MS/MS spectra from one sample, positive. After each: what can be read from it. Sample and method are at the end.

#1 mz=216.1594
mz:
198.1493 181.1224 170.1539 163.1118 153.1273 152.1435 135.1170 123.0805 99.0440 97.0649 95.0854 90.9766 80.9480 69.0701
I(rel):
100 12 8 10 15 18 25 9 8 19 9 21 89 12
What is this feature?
Ion formula C11H22NO3+; adduct and structure open. tR 3.2 min.
Peak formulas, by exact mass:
- 198.1493 C11H20NO2+
- 181.1224 C11H17O2+
- 170.1539 C10H20NO+
- 163.1118 C11H15O+
- 153.1273 C10H17O+
- 152.1435 C10H18N+
- 135.1170 C10H15+
- 123.0805 C8H11O+
- 99.0440 C5H7O2+
- 97.0649 C6H9O+
- 95.0854 C7H11+
- 69.0701 C5H9+

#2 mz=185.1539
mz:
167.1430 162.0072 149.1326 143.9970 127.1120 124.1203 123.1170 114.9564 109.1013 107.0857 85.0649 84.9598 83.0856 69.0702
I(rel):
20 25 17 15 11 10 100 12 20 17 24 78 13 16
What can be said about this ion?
C11H21O2+; most likely C11H20O2 as [M+H]+. No structure assigned. tR 3.8 min.
Peak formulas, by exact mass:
- 167.1430 C11H19O+
- 149.1326 C11H17+
- 127.1120 C8H15O+
- 123.1170 C9H15+
- 109.1013 C8H13+
- 107.0857 C8H11+
- 85.0649 C5H9O+
- 83.0856 C6H11+
- 69.0702 C5H9+

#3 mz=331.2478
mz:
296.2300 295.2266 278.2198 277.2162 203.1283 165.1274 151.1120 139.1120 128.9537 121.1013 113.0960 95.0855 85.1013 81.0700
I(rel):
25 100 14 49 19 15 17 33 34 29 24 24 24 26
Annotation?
C18H35O5+; most likely C18H34O5 as [M+H]+. No structure assigned. tR 4.1 min.
Peak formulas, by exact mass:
- 295.2266 C18H31O3+
- 277.2162 C18H29O2+
- 203.1283 C10H19O4+
- 165.1274 C11H17O+
- 151.1120 C10H15O+
- 139.1120 C9H15O+
- 121.1013 C9H13+
- 113.0960 C7H13O+
- 95.0855 C7H11+
- 85.1013 C6H13+
- 81.0700 C6H9+

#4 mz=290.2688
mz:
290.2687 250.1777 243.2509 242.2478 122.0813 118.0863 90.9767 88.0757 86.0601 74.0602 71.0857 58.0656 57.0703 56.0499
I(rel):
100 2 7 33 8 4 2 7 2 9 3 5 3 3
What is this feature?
C16H36NO3+; most likely C16H35NO3 as [M+H]+. No structure assigned. Class: Organonitrogen compounds. tR 4.3 min.
Peak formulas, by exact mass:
- 290.2687 precursor
- 242.2478 C15H32NO+
- 122.0813 C4H12NO3+
- 118.0863 C5H12NO2+
- 88.0757 C4H10NO+
- 86.0601 C4H8NO+
- 74.0602 C3H8NO+
- 71.0857 C5H11+
- 58.0656 C3H8N+
- 57.0703 C4H9+
- 56.0499 C3H6N+
Ranked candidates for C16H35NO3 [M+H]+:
- N,N-bis(2-hydroxyethyl)dodecan-1-amine oxide, CCCCCCCCCCCC[N+]([O-])(CCO)CCO: 0.49
- not listed: 0.51

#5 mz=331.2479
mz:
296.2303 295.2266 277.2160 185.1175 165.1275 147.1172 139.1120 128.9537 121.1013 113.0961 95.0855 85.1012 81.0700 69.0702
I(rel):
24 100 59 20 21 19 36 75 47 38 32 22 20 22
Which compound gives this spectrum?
C18H35O5+; most likely C18H34O5 as [M+H]+. No structure assigned. tR 4.4 min.
Peak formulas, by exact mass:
- 295.2266 C18H31O3+
- 277.2160 C18H29O2+
- 185.1175 C10H17O3+
- 165.1275 C11H17O+
- 147.1172 C11H15+
- 139.1120 C9H15O+
- 121.1013 C9H13+
- 113.0961 C7H13O+
- 95.0855 C7H11+
- 85.1012 C6H13+
- 81.0700 C6H9+
- 69.0702 C5H9+

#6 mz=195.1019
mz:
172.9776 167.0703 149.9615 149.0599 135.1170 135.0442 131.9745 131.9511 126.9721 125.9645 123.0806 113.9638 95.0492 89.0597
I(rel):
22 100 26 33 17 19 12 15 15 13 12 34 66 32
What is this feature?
C11H15O3+; most likely C11H14O3 as [M+H]+. No structure assigned. tR 4.9 min.
Peak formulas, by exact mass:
- 167.0703 C9H11O3+
- 149.0599 C9H9O2+
- 135.0442 C8H7O2+
- 123.0806 C8H11O+
- 95.0492 C6H7O+
Ranked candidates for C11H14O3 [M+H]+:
- Ethyl 4-ethoxybenzoate, CCOC(=O)c1ccc(OCC)cc1: 0.46
- not listed: 0.54

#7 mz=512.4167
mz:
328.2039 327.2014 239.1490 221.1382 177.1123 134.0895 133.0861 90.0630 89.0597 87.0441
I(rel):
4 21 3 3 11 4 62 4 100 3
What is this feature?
C26H58NO8+; most likely C26H54O8 as [M+NH4]+. No structure assigned. Class: Organooxygen compounds. tR 5.9 min.
Peak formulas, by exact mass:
- 327.2014 C14H31O8+
- 177.1123 C8H17O4+
- 133.0861 C6H13O3+
- 89.0597 C4H9O2+
Ranked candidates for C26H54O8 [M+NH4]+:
- Dodecylheptaglycol, CCCCCCCCCCCCOCCOCCOCCOCCOCCOCCOCCO: 0.30
- CCCCCCCCCCC(C)OCCOCCOCCOCCOCCOCCOCCO (in silico): 0.05
- not listed: 0.65

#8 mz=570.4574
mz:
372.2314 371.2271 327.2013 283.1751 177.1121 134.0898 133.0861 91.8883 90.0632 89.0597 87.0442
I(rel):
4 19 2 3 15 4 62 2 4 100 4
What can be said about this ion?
C29H64NO9+; most likely C29H60O9 as [M+NH4]+. No structure assigned. tR 6.2 min.
Peak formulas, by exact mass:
- 371.2271 C16H35O9+
- 177.1121 C8H17O4+
- 133.0861 C6H13O3+
- 89.0597 C4H9O2+
- 87.0442 C4H7O2+
Ranked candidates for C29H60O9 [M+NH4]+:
- CCCCCCCCCCCC(C)OCCOCCOCCOCCOCCOCCOCCOCCO: 0.26
- CCCCCCCCCCCCCOCCOCCOCCOCCOCCOCCOCCOCCO: 0.14
- CCCCCCCCCCC(CC)OCCOCCOCCOCCOCCOCCOCCOCCO (in silico): 0.04
- CCCCCCC(CCCCCC)OCCOCCOCCOCCOCCOCCOCCOCCO (in silico): 0.03
- not listed: 0.53

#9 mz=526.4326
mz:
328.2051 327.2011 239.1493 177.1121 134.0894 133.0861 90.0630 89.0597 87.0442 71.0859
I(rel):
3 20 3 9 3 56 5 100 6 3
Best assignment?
C27H60NO8+; most likely C27H56O8 as [M+NH4]+. No structure assigned. Class: Organooxygen compounds. tR 6.2 min.
Peak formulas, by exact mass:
- 327.2011 C14H31O8+
- 87.0442 C4H7O2+
Ranked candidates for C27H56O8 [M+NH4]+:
- CCCCCCCCCCCCCOCCOCCOCCOCCOCCOCCOCCO: 0.19
- CCCCCCCCCCCC(C)OCCOCCOCCOCCOCCOCCOCCO (in silico): 0.10
- not listed: 0.71

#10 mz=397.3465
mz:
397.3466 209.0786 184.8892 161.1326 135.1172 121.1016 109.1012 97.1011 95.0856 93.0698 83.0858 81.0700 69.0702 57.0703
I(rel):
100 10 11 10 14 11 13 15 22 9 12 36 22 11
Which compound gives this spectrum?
Ion formula C28H45O+; adduct and structure open. tR 7.2 min.
Peak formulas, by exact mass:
- 397.3466 precursor
- 161.1326 C12H17+
- 135.1172 C10H15+
- 121.1016 C9H13+
- 109.1012 C8H13+
- 97.1011 C7H13+
- 95.0856 C7H11+
- 93.0698 C7H9+
- 83.0858 C6H11+
- 81.0700 C6H9+
- 69.0702 C5H9+
- 57.0703 C4H9+
Ranked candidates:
- Vitamin D2, C=C1CCC(O)CC1=CC=C1CCCC2(C)C1CCC2C(C)C=CC(C)C(C)C as [M+H]+: 0.15
- 2-(4-hydroxyphenyl)ethyl icosanoate, CCCCCCCCCCCCCCCCCCCC(=O)OCCc1ccc(O)cc1 as [M+H-2H2O]+: 0.04
- not listed: 0.81

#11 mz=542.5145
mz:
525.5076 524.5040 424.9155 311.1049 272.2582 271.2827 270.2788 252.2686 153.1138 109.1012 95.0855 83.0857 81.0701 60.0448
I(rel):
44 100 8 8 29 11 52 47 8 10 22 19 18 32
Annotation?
C33H68NO4+; most likely C33H67NO4 as [M+H]+. No structure assigned. tR 7.5 min.
Peak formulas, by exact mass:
- 524.5040 C33H66NO3+
- 272.2582 C16H34NO2+
- 270.2788 C17H36NO+
- 252.2686 C17H34N+
- 109.1012 C8H13+
- 95.0855 C7H11+
- 83.0857 C6H11+
- 81.0701 C6H9+
- 60.0448 C2H6NO+

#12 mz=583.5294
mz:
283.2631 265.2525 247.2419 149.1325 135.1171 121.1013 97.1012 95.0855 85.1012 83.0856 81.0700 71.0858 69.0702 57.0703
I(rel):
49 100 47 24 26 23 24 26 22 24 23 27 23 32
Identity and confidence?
Tentative composition C36H71O5+. tR 7.6 min.
Peak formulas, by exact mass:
- 283.2631 C18H35O2+
- 265.2525 C18H33O+
- 247.2419 C18H31+
- 149.1325 C11H17+
- 135.1171 C10H15+
- 121.1013 C9H13+
- 97.1012 C7H13+
- 95.0855 C7H11+
- 85.1012 C6H13+
- 83.0856 C6H11+
- 81.0700 C6H9+
- 71.0858 C5H11+
- 69.0702 C5H9+
- 57.0703 C4H9+
Ranked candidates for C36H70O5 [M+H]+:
- 12-(12-hydroxyoctadecanoyloxy)octadecanoic acid, CCCCCCC(O)CCCCCCCCCCC(=O)OC(CCCCCC)CCCCCCCCCCC(=O)O: 0.05
- 2-(2-hexadecanoyloxyethoxy)ethyl hexadecanoate, CCCCCCCCCCCCCCCC(=O)OCCOCCOC(=O)CCCCCCCCCCCCCCC: 0.04
- 8-hydroxyoctadecanoyl 8-hydroxyoctadecanoate, CCCCCCCCCCC(O)CCCCCCC(=O)OC(=O)CCCCCCC(O)CCCCCCCCCC: 0.04
- not listed: 0.87

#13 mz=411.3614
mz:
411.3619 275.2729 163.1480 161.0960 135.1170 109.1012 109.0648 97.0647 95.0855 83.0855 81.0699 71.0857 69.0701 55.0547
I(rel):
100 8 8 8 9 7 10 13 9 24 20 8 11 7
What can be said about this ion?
Ion formula C29H47O+; adduct and structure open. tR 7.6 min.
Peak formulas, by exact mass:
- 411.3619 precursor
- 275.2729 C20H35+
- 163.1480 C12H19+
- 161.0960 C11H13O+
- 135.1170 C10H15+
- 109.1012 C8H13+
- 109.0648 C7H9O+
- 97.0647 C6H9O+
- 95.0855 C7H11+
- 83.0855 C6H11+
- 81.0699 C6H9+
- 71.0857 C5H11+
- 69.0701 C5H9+
- 55.0547 C4H7+
Ranked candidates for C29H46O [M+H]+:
- CCC(CCC(C)C1CCC2C3CC=C4CC(=O)C=CC4(C)C3CCC12C)C(C)C: 0.15
- Stigmasta-3,5-dien-7-one, CCC(CCC(C)C1CCC2C3C(=O)C=C4C=CCCC4(C)C3CCC12C)C(C)C: 0.11
- not listed: 0.74

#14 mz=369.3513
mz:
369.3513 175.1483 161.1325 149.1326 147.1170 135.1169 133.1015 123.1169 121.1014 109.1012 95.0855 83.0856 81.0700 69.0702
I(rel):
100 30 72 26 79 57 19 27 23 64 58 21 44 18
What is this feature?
Ion formula C27H45+; adduct and structure open. Class: Steroids and steroid derivatives. tR 7.6 min.
Peak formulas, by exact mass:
- 369.3513 precursor
- 175.1483 C13H19+
- 161.1325 C12H17+
- 149.1326 C11H17+
- 147.1170 C11H15+
- 135.1169 C10H15+
- 133.1015 C10H13+
- 123.1169 C9H15+
- 121.1014 C9H13+
- 109.1012 C8H13+
- 95.0855 C7H11+
- 83.0856 C6H11+
- 81.0700 C6H9+
- 69.0702 C5H9+

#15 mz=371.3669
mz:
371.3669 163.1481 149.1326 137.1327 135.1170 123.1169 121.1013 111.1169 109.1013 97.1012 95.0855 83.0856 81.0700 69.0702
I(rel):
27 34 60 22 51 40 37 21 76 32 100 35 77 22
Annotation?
Ion formula C27H47+; adduct and structure open. Class: Steroids and steroid derivatives. tR 7.9 min.
Peak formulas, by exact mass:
- 371.3669 precursor
- 163.1481 C12H19+
- 149.1326 C11H17+
- 137.1327 C10H17+
- 135.1170 C10H15+
- 123.1169 C9H15+
- 121.1013 C9H13+
- 111.1169 C8H15+
- 109.1013 C8H13+
- 97.1012 C7H13+
- 95.0855 C7H11+
- 83.0856 C6H11+
- 81.0700 C6H9+
- 69.0702 C5H9+

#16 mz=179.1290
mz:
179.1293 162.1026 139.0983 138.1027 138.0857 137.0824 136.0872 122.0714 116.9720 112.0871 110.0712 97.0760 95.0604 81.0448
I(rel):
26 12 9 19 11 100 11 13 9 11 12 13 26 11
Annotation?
Ion formula C9H15N4+; adduct and structure open. tR 8.0 min.
Peak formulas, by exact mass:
- 179.1293 precursor
- 162.1026 C9H12N3+
- 139.0983 C6H11N4+
- 138.1027 C7H12N3+
- 137.0824 C6H9N4+
- 136.0872 C7H10N3+
- 122.0714 C6H8N3+
- 112.0871 C5H10N3+
- 110.0712 C5H8N3+
- 97.0760 C5H9N2+
- 95.0604 C5H7N2+
- 81.0448 C4H5N2+

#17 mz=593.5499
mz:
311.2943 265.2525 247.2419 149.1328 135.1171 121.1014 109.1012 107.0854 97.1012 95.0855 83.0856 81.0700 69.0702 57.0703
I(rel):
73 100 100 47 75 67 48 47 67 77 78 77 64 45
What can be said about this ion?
Ion formula C38H73O4+; adduct and structure open. Class: Fatty Acyls. tR 8.1 min.
Peak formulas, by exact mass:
- 311.2943 C20H39O2+
- 265.2525 C18H33O+
- 247.2419 C18H31+
- 149.1328 C11H17+
- 135.1171 C10H15+
- 121.1014 C9H13+
- 109.1012 C8H13+
- 107.0854 C8H11+
- 97.1012 C7H13+
- 95.0855 C7H11+
- 83.0856 C6H11+
- 81.0700 C6H9+
- 69.0702 C5H9+
- 57.0703 C4H9+

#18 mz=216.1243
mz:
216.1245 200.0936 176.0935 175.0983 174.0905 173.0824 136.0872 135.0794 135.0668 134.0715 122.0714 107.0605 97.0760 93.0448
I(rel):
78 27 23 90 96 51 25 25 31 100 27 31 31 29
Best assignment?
Tentative composition C11H14N5+. This ion alone may not settle the call. tR 8.1 min.
Peak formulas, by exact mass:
- 216.1245 precursor
- 200.0936 C10H10N5+
- 175.0983 C9H11N4+
- 174.0905 C9H10N4+•
- 173.0824 C9H9N4+
- 136.0872 C7H10N3+
- 135.0794 C7H9N3+•
- 135.0668 C6H7N4+
- 134.0715 C7H8N3+
- 122.0714 C6H8N3+
- 107.0605 C6H7N2+
- 97.0760 C5H9N2+
- 93.0448 C5H5N2+

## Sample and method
Acquired on: Q Exactive
Run type: blank
Data set: Schizophrenia and aging study
